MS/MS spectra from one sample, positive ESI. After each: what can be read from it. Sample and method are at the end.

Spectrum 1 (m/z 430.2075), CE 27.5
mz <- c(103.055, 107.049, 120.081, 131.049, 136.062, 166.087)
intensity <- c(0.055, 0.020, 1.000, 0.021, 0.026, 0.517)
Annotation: Level 4: C20H32NO9+.
Peak assignments: 166.087 = C9H12NO2+; 103.055 = C8H7+

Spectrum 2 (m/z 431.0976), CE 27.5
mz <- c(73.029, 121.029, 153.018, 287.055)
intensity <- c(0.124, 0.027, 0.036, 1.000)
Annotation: Ion formula C21H19O10+; adduct and structure open. Likely class: Flavonoids.
Peak assignments: 287.055 = C15H11O6+; 73.029 = C3H5O2+

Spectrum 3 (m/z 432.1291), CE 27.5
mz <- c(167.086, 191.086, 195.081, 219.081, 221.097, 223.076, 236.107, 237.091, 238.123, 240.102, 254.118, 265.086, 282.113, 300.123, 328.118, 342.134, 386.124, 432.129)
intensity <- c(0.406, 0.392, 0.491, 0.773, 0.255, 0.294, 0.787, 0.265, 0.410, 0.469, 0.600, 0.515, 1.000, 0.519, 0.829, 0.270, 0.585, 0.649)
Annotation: Tentative composition C21H22NO9+.
Peak assignments: 432.129 = C21H22NO9+ (precursor); 386.124 = C20H20NO7+ loss of CH2O2; 342.134 = C19H20NO5+ loss of C2H2O4; 328.118 = C18H18NO5+; 300.123 = C17H18NO4+; 282.113 = C17H16NO3+; 265.086 = C17H13O3+; 254.118 = C16H16NO2+; 240.102 = C15H14NO2+; 238.123 = C16H16NO+; 237.091 = C16H13O2+; 236.107 = C16H14NO+; 223.076 = C15H11O2+; 221.097 = C16H13O+; 219.081 = C16H11O+; 195.081 = C14H11O+; 191.086 = C15H11+; 167.086 = C13H11+

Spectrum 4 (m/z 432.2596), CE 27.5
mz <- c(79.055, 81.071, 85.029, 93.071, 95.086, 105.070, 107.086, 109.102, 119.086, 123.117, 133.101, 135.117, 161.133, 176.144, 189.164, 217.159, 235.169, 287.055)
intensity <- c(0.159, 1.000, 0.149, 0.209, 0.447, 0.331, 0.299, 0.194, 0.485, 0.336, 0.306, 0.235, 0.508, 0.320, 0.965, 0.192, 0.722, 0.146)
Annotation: Ion formula C21H38NO8+; adduct and structure open. Likely class: Prenol lipids.
Peak assignments: 235.169 = C15H23O2+; 217.159 = C15H21O+; 189.164 = C14H21+; 176.144 = C12H18N+; 161.133 = C12H17+; 135.117 = C10H15+; 133.101 = C10H13+; 123.117 = C9H15+; 119.086 = C9H11+; 109.102 = C8H13+; 107.086 = C8H11+; 105.070 = C8H9+; 95.086 = C7H11+; 93.071 = C7H9+; 85.029 = C4H5O2+; 81.071 = C6H9+; 79.055 = C6H7+

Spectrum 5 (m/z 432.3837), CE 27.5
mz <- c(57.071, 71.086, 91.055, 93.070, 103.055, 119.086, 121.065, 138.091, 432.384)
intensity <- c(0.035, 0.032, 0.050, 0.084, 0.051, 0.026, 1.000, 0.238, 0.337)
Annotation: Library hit: CCCCCCCCCCCCCCCCCCCC(=O)NCCc1ccc(O)cc1; C28H49NO2; [M+H]+. Chain, branch and double-bond positions are not determined. Belongs to Benzenoids > Phenols.
Peak assignments: 432.384 = C28H50NO2+ (precursor); 138.091 = C8H12NO+; 121.065 = C8H9O+; 103.055 = C8H7+; 93.070 = C7H9+; 91.055 = C7H7+; 71.086 = C5H11+; 57.071 = C4H9+

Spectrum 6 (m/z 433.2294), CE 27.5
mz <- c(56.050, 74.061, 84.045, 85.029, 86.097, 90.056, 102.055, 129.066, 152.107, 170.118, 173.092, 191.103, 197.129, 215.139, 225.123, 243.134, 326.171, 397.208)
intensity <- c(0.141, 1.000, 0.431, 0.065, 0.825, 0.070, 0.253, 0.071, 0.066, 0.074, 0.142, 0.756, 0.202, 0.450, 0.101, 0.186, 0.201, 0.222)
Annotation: Ion C18H33N4O8+, likely [M+H]+ of C18H32N4O8; structure open.
Peak assignments: 397.208 = C18H29N4O6+ loss of 2 H2O; 326.171 = C15H24N3O5+; 243.134 = C11H19N2O4+; 225.123 = C11H17N2O3+; 215.139 = C10H19N2O3+; 197.129 = C10H17N2O2+; 191.103 = C7H15N2O4+; 173.092 = C7H13N2O3+; 170.118 = C9H16NO2+; 152.107 = C9H14NO+; 129.066 = C5H9N2O2+; 102.055 = C4H8NO2+; 90.056 = C3H8NO2+; 86.097 = C5H12N+; 85.029 = C4H5O2+; 84.045 = C4H6NO+; 74.061 = C3H8NO+; 56.050 = C3H6N+

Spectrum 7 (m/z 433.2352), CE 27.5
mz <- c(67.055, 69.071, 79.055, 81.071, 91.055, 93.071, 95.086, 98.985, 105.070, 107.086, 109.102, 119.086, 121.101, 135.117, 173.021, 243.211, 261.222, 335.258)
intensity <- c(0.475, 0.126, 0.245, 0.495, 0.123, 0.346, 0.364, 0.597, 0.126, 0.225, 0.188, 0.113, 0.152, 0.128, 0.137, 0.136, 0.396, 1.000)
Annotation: Ion C21H38O7P+, likely [M+H]+ of C21H37O7P; structure open. Likely class: Glycerophospholipids.
Peak assignments: 335.258 = C21H35O3+ loss of H3PO4; 261.222 = C18H29O+; 243.211 = C18H27+; 173.021 = C3H10O6P+; 135.117 = C10H15+; 121.101 = C9H13+; 119.086 = C9H11+; 109.102 = C8H13+; 107.086 = C8H11+; 105.070 = C8H9+; 98.985 = H4O4P+; 95.086 = C7H11+; 93.071 = C7H9+; 91.055 = C7H7+; 81.071 = C6H9+; 79.055 = C6H7+; 69.071 = C5H9+; 67.055 = C5H7+

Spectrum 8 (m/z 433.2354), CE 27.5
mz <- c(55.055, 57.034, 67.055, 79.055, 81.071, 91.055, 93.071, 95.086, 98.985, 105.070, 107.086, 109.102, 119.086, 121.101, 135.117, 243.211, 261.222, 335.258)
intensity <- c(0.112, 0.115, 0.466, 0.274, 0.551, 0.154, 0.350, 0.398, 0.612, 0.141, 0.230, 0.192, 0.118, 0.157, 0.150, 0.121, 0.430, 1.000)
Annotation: Ion C21H38O7P+, likely [M+H]+ of C21H37O7P; structure open. Likely class: Glycerophospholipids.
Peak assignments: 335.258 = C21H35O3+ loss of H3PO4; 261.222 = C18H29O+; 243.211 = C18H27+; 135.117 = C10H15+; 121.101 = C9H13+; 119.086 = C9H11+; 109.102 = C8H13+; 107.086 = C8H11+; 105.070 = C8H9+; 98.985 = H4O4P+; 95.086 = C7H11+; 93.071 = C7H9+; 91.055 = C7H7+; 81.071 = C6H9+; 79.055 = C6H7+; 67.055 = C5H7+; 57.034 = C3H5O+; 55.055 = C4H7+

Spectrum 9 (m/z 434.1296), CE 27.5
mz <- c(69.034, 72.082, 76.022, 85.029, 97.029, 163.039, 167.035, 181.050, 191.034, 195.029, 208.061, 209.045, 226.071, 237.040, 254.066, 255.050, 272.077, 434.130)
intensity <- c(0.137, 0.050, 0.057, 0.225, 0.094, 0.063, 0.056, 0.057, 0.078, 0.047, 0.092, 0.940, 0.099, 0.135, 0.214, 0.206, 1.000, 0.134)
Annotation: Ion formula C17H24NO12+; adduct and structure open.
Peak assignments: 434.130 = C17H24NO12+ (precursor); 272.077 = C11H14NO7+; 255.050 = C11H11O7+; 254.066 = C11H12NO6+; 237.040 = C11H9O6+; 226.071 = C10H12NO5+; 209.045 = C10H9O5+; 208.061 = C10H10NO4+; 195.029 = C9H7O5+; 191.034 = C10H7O4+; 181.050 = C9H9O4+; 167.035 = C8H7O4+; 163.039 = C9H7O3+; 97.029 = C5H5O2+; 85.029 = C4H5O2+; 72.082 = C4H10N+; 69.034 = C4H5O+

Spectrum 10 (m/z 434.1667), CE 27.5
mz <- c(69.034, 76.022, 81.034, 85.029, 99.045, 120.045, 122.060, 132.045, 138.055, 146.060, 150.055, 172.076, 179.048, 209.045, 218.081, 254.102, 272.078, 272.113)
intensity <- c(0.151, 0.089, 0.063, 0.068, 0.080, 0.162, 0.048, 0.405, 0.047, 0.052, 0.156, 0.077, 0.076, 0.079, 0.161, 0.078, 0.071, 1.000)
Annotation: Ion C18H28NO11+, likely [M+H]+ of C18H27NO11; structure open.
Chance of each structure for C18H27NO11 [M+H]+: O=C(O)c1ccccc1NCC(O)C(OC1OC(CO)C(O)C(O)C1O)C(O)CO (in silico) 0.11; O=C(O)c1ccccc1NCC(O)C(O)C(O)COC1OC(CO)C(O)C(O)C1O (in silico) 0.06; O=C(O)c1ccccc1NCC(O)C(O)C(CO)OC1OC(CO)C(O)C(O)C1O (in silico) 0.03; other 0.80
Peak assignments: 272.113 = C12H18NO6+; 254.102 = C12H16NO5+; 218.081 = C12H12NO3+; 209.045 = C10H9O5+; 172.076 = C11H10NO+; 150.055 = C8H8NO2+; 146.060 = C9H8NO+; 138.055 = C7H8NO2+; 132.045 = C8H6NO+; 122.060 = C7H8NO+; 120.045 = C7H6NO+; 99.045 = C5H7O2+; 85.029 = C4H5O2+; 81.034 = C5H5O+; 69.034 = C4H5O+

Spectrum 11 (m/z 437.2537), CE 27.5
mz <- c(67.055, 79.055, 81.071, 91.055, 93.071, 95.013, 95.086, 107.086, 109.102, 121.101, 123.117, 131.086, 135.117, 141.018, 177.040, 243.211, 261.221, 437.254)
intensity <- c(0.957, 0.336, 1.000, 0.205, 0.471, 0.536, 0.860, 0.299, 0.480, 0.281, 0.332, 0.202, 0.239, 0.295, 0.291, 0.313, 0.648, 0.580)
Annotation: Ion formula C24H37O7+; adduct and structure open.
Peak assignments: 437.254 = C24H37O7+ (precursor); 261.221 = C18H29O+; 243.211 = C18H27+; 177.040 = C6H9O6+; 141.018 = C6H5O4+; 135.117 = C10H15+; 131.086 = C10H11+; 123.117 = C9H15+; 121.101 = C9H13+; 109.102 = C8H13+; 107.086 = C8H11+; 95.086 = C7H11+; 95.013 = C5H3O2+; 93.071 = C7H9+; 91.055 = C7H7+; 81.071 = C6H9+; 79.055 = C6H7+; 67.055 = C5H7+

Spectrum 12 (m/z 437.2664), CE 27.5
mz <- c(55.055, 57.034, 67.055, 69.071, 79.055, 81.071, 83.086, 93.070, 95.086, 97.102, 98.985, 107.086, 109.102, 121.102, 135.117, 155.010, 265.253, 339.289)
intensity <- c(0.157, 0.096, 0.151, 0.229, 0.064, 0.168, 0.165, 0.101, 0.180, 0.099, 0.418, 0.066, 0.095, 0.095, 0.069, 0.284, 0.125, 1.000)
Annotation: C21H41O7P, [M+H]+: LPA 18:1 or an isomer (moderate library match). Class: lysophosphatidic acid.
Peak assignments: 339.289 = C21H39O3+ loss of H3PO4; 265.253 = C18H33O+; 155.010 = C3H8O5P+; 135.117 = C10H15+; 121.102 = C9H13+; 109.102 = C8H13+; 107.086 = C8H11+; 98.985 = H4O4P+; 97.102 = C7H13+; 95.086 = C7H11+; 93.070 = C7H9+; 83.086 = C6H11+; 81.071 = C6H9+

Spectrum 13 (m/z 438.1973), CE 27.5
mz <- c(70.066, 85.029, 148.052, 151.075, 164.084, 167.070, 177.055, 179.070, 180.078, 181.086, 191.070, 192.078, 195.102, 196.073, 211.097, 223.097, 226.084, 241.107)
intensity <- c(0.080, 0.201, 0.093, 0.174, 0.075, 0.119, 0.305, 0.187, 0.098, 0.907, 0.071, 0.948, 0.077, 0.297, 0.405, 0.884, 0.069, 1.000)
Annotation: Ion C18H32NO11+, likely [M+NH4]+ of C18H28O11; structure open.
Peak assignments: 241.107 = C12H17O5+; 223.097 = C12H15O4+; 211.097 = C11H15O4+; 196.073 = C10H12O4+•; 195.102 = C11H15O3+; 192.078 = C11H12O3+•; 191.070 = C11H11O3+; 181.086 = C10H13O3+; 179.070 = C10H11O3+; 177.055 = C10H9O3+; 167.070 = C9H11O3+; 151.075 = C9H11O2+; 85.029 = C4H5O2+

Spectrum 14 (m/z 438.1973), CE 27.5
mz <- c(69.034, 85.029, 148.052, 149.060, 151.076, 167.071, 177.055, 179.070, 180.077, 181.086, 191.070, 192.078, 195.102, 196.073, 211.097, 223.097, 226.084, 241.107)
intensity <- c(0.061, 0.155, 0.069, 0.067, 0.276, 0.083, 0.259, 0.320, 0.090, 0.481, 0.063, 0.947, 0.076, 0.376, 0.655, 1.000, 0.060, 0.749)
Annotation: Ion C18H32NO11+, likely [M+NH4]+ of C18H28O11; structure open.
Peak assignments: 241.107 = C12H17O5+; 223.097 = C12H15O4+; 211.097 = C11H15O4+; 196.073 = C10H12O4+•; 195.102 = C11H15O3+; 192.078 = C11H12O3+•; 191.070 = C11H11O3+; 181.086 = C10H13O3+; 179.070 = C10H11O3+; 177.055 = C10H9O3+; 167.071 = C9H11O3+; 151.076 = C9H11O2+; 149.060 = C9H9O2+; 85.029 = C4H5O2+; 69.034 = C4H5O+

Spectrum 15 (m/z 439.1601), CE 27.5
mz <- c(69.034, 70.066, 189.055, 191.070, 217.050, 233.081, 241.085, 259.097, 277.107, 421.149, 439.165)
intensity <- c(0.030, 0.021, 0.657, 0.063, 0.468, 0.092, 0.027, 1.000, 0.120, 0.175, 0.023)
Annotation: Ion C21H27O10+, likely [M+H]+ of C21H26O10; structure open. Likely class: Benzopyrans.
Chance of each structure for C21H26O10 [M+H]+: Cc1cc(=O)c2c(CC(=O)CC(C)O)cc(OC3OC(CO)C(O)C(O)C3O)cc2o1 0.16; other 0.84
Peak assignments: 439.165 = C21H27O10+ (precursor); 421.149 = C21H25O9+ loss of H2O; 277.107 = C15H17O5+; 259.097 = C15H15O4+; 233.081 = C13H13O4+; 217.050 = C12H9O4+; 191.070 = C11H11O3+; 189.055 = C11H9O3+

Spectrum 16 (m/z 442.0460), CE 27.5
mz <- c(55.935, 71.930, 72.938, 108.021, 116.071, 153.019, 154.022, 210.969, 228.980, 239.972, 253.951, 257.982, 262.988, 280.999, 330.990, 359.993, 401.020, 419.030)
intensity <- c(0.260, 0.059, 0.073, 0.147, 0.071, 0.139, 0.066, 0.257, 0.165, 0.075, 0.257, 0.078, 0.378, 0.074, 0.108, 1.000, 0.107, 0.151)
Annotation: Unknown.

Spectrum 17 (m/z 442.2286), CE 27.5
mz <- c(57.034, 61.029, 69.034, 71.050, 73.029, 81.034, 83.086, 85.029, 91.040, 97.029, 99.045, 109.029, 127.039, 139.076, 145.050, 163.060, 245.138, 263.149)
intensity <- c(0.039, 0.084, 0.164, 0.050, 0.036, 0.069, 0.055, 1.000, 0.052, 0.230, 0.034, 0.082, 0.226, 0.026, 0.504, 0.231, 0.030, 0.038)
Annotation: Ion C18H36NO11+, likely [M+NH4]+ of C18H32O11; structure open. Likely class: Fatty Acyls.
Peak assignments: 163.060 = C6H11O5+; 145.050 = C6H9O4+; 127.039 = C6H7O3+; 109.029 = C6H5O2+; 97.029 = C5H5O2+; 91.040 = C3H7O3+; 85.029 = C4H5O2+; 83.086 = C6H11+; 81.034 = C5H5O+; 71.050 = C4H7O+; 69.034 = C4H5O+; 61.029 = C2H5O2+

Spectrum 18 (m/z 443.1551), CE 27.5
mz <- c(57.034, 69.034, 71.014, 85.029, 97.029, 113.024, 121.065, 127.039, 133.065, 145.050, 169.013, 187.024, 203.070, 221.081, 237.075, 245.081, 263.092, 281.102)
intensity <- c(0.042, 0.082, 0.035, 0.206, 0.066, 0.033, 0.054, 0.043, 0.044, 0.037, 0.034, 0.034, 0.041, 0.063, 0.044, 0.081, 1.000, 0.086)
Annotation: Ion C20H27O11+, likely [M+H]+ of C20H26O11; structure open.
Peak assignments: 281.102 = C14H17O6+; 263.092 = C14H15O5+; 245.081 = C14H13O4+; 237.075 = C12H13O5+; 221.081 = C12H13O4+; 203.070 = C12H11O3+; 133.065 = C9H9O+; 127.039 = C6H7O3+; 121.065 = C8H9O+; 97.029 = C5H5O2+; 85.029 = C4H5O2+; 69.034 = C4H5O+; 57.034 = C3H5O+

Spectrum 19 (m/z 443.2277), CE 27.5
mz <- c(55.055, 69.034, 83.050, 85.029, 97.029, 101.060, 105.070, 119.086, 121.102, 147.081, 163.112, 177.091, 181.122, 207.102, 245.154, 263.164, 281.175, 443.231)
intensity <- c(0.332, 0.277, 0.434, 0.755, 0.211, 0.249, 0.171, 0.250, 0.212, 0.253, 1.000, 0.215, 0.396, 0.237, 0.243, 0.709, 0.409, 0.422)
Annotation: Ion formula C22H35O9+; adduct and structure open.
Peak assignments: 443.231 = C22H35O9+ (precursor); 281.175 = C16H25O4+; 263.164 = C16H23O3+; 245.154 = C16H21O2+; 207.102 = C12H15O3+; 181.122 = C11H17O2+; 177.091 = C11H13O2+; 163.112 = C11H15O+; 147.081 = C10H11O+; 121.102 = C9H13+; 119.086 = C9H11+; 105.070 = C8H9+; 101.060 = C5H9O2+; 97.029 = C5H5O2+; 85.029 = C4H5O2+; 83.050 = C5H7O+; 69.034 = C4H5O+; 55.055 = C4H7+

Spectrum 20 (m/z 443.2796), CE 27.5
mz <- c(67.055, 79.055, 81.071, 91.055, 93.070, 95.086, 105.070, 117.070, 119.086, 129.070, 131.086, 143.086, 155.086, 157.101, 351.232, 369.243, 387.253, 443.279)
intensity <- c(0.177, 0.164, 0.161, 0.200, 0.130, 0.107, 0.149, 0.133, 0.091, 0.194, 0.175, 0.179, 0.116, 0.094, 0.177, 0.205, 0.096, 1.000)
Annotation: Ion formula C27H39O5+; adduct and structure open.
Peak assignments: 443.279 = C27H39O5+ (precursor); 387.253 = C24H35O4+ loss of C3H4O; 369.243 = C24H33O3+ loss of C3H6O2; 351.232 = C24H31O2+ loss of C3H8O3; 157.101 = C12H13+; 155.086 = C12H11+; 143.086 = C11H11+; 131.086 = C10H11+; 129.070 = C10H9+; 119.086 = C9H11+; 117.070 = C9H9+; 105.070 = C8H9+; 95.086 = C7H11+; 93.070 = C7H9+; 91.055 = C7H7+; 81.071 = C6H9+; 79.055 = C6H7+; 67.055 = C5H7+

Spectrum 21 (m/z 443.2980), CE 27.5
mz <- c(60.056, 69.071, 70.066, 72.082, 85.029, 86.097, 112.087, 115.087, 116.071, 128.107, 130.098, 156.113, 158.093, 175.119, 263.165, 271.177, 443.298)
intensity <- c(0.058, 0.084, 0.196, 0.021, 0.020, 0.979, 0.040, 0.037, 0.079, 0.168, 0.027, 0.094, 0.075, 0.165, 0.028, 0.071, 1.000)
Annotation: Ion C20H39N6O5+, likely [M+H]+ of C20H38N6O5; structure open.
Chance of each structure for C20H38N6O5 [M+H]+: Leupeptin acid, CC(=O)NC(CC(C)C)C(=O)NC(CC(C)C)C(=O)NC(CCCN=C(N)N)C(=O)O 0.30; other 0.70
Peak assignments: 443.298 = C20H39N6O5+ (precursor); 271.177 = C12H23N4O3+; 175.119 = C6H15N4O2+; 158.093 = C6H12N3O2+; 156.113 = C7H14N3O+; 128.107 = C7H14NO+; 116.071 = C5H10NO2+; 112.087 = C5H10N3+; 86.097 = C5H12N+; 70.066 = C4H8N+; 69.071 = C5H9+

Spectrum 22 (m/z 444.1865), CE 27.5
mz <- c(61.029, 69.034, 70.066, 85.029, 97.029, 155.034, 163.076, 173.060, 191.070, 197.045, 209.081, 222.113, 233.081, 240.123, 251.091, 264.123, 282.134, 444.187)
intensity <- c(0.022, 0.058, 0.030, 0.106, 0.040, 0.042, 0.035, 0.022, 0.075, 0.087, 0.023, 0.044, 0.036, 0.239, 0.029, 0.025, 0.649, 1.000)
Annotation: Ion C20H30NO10+, likely [M+H]+ of C20H29NO10; structure open. Likely class: Organooxygen compounds.
Peak assignments: 444.187 = C20H30NO10+ (precursor); 282.134 = C14H20NO5+; 251.091 = C13H15O5+; 240.123 = C12H18NO4+; 233.081 = C13H13O4+; 222.113 = C12H16NO3+; 197.045 = C9H9O5+; 191.070 = C11H11O3+; 163.076 = C10H11O2+; 155.034 = C7H7O4+; 97.029 = C5H5O2+; 85.029 = C4H5O2+; 70.066 = C4H8N+; 69.034 = C4H5O+

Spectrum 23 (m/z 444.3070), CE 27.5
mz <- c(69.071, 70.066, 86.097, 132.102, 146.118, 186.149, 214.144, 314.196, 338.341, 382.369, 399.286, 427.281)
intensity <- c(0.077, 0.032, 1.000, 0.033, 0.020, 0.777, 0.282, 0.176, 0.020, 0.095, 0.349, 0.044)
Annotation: Ion C22H42N3O6+, likely [M+NH4]+ of C22H38N2O6; structure open. Likely class: Peptidomimetics.
Chance of each structure for C22H38N2O6 [M+NH4]+: Angolide, CCC(C)C1N=C(O)C(C(C)C)OC(=O)C(C(C)CC)N=C(O)C(C(C)C)OC1=O 0.34; CC(C)C1OC(=O)C(C(C)C)N(C)C(=O)C(C(C)C)OC(=O)C(C(C)C)N(C)C1=O 0.12; other 0.54
Peak assignments: 427.281 = C22H39N2O6+ loss of NH3; 399.286 = C21H39N2O5+ loss of CH3NO; 314.196 = C16H28NO5+; 214.144 = C11H20NO3+; 186.149 = C10H20NO2+; 86.097 = C5H12N+; 69.071 = C5H9+

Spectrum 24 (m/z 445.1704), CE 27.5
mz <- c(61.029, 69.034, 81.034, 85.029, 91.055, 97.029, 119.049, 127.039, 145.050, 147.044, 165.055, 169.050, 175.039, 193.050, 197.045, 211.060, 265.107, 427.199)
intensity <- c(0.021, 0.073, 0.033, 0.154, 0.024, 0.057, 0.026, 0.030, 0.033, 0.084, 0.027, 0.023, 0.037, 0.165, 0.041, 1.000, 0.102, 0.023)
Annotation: Ion formula C20H29O11+; adduct and structure open.
Peak assignments: 265.107 = C14H17O5+; 211.060 = C10H11O5+; 197.045 = C9H9O5+; 193.050 = C10H9O4+; 147.044 = C9H7O2+; 97.029 = C5H5O2+; 85.029 = C4H5O2+; 69.034 = C4H5O+

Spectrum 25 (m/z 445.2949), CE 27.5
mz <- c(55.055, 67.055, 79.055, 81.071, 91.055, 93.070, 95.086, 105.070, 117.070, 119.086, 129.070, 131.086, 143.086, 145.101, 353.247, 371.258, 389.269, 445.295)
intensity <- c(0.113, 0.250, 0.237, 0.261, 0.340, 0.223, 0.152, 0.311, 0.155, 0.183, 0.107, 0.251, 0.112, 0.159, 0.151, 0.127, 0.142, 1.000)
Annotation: Ion formula C27H41O5+; adduct and structure open.
Peak assignments: 445.295 = C27H41O5+ (precursor); 389.269 = C24H37O4+ loss of C3H4O; 371.258 = C24H35O3+ loss of C3H6O2; 353.247 = C24H33O2+ loss of C3H8O3; 145.101 = C11H13+; 143.086 = C11H11+; 131.086 = C10H11+; 129.070 = C10H9+; 119.086 = C9H11+; 117.070 = C9H9+; 105.070 = C8H9+; 95.086 = C7H11+; 93.070 = C7H9+; 91.055 = C7H7+; 81.071 = C6H9+; 79.055 = C6H7+; 67.055 = C5H7+; 55.055 = C4H7+

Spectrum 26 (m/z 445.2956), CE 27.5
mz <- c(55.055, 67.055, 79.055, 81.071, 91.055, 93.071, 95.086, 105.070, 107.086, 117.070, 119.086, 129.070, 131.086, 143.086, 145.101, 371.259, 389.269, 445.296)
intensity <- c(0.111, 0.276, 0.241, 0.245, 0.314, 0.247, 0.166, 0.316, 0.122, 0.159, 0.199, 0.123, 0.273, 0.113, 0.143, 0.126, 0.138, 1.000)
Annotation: Ion formula C27H41O5+; adduct and structure open.
Peak assignments: 445.296 = C27H41O5+ (precursor); 389.269 = C24H37O4+ loss of C3H4O; 371.259 = C24H35O3+ loss of C3H6O2; 145.101 = C11H13+; 143.086 = C11H11+; 131.086 = C10H11+; 129.070 = C10H9+; 119.086 = C9H11+; 117.070 = C9H9+; 107.086 = C8H11+; 105.070 = C8H9+; 95.086 = C7H11+; 93.071 = C7H9+; 91.055 = C7H7+; 81.071 = C6H9+; 79.055 = C6H7+; 67.055 = C5H7+; 55.055 = C4H7+

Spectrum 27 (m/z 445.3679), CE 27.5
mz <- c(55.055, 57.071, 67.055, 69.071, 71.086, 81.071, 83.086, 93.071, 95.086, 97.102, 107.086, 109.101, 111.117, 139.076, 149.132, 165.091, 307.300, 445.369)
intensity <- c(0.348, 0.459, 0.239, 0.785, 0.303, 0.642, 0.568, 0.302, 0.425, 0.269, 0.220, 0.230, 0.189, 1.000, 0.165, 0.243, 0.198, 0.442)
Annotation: Ion formula C29H49O3+; adduct and structure open.
Chance of each structure for C29H48O3 [M+H]+: Cc1c(C)c2c(c(C=O)c1O)CCC(C)(CCCC(C)CCCC(C)CCCC(C)C)O2 0.08; CC(=CCC1=C(C)C(=O)C2(C)OC2(C)C1=O)CCCC(C)CCCC(C)CCCC(C)C 0.04; other 0.88
Peak assignments: 445.369 = C29H49O3+ (precursor); 307.300 = C21H39O+; 165.091 = C10H13O2+; 149.132 = C11H17+; 139.076 = C8H11O2+; 111.117 = C8H15+; 109.101 = C8H13+; 107.086 = C8H11+; 97.102 = C7H13+; 95.086 = C7H11+; 93.071 = C7H9+; 83.086 = C6H11+; 81.071 = C6H9+; 71.086 = C5H11+; 69.071 = C5H9+; 67.055 = C5H7+; 57.071 = C4H9+; 55.055 = C4H7+

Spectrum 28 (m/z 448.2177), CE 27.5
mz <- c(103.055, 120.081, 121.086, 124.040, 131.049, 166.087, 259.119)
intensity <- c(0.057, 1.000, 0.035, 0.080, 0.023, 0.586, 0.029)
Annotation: The ion is best explained as C20H34NO10+.
Peak assignments: 166.087 = C9H12NO2+; 103.055 = C8H7+

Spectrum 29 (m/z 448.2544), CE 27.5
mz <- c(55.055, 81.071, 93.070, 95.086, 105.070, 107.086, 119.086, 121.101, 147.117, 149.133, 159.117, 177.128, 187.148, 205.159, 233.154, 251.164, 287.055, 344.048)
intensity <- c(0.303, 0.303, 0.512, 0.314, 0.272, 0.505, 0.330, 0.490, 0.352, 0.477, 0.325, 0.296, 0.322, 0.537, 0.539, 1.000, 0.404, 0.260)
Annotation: Ion C21H38NO9+, likely [M+NH4]+ of C21H34O9; structure open.
Peak assignments: 251.164 = C15H23O3+; 233.154 = C15H21O2+; 205.159 = C14H21O+; 187.148 = C14H19+; 177.128 = C12H17O+; 159.117 = C12H15+; 149.133 = C11H17+; 147.117 = C11H15+; 121.101 = C9H13+; 119.086 = C9H11+; 107.086 = C8H11+; 105.070 = C8H9+; 95.086 = C7H11+; 93.070 = C7H9+; 81.071 = C6H9+; 55.055 = C4H7+

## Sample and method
Organism listed for the study: Pleuropterus multiflorus
Acquired on: Q Exactive
Study: Reference metabolome of Pleuropterus multiflorus, several tissues, redundant spectra removed
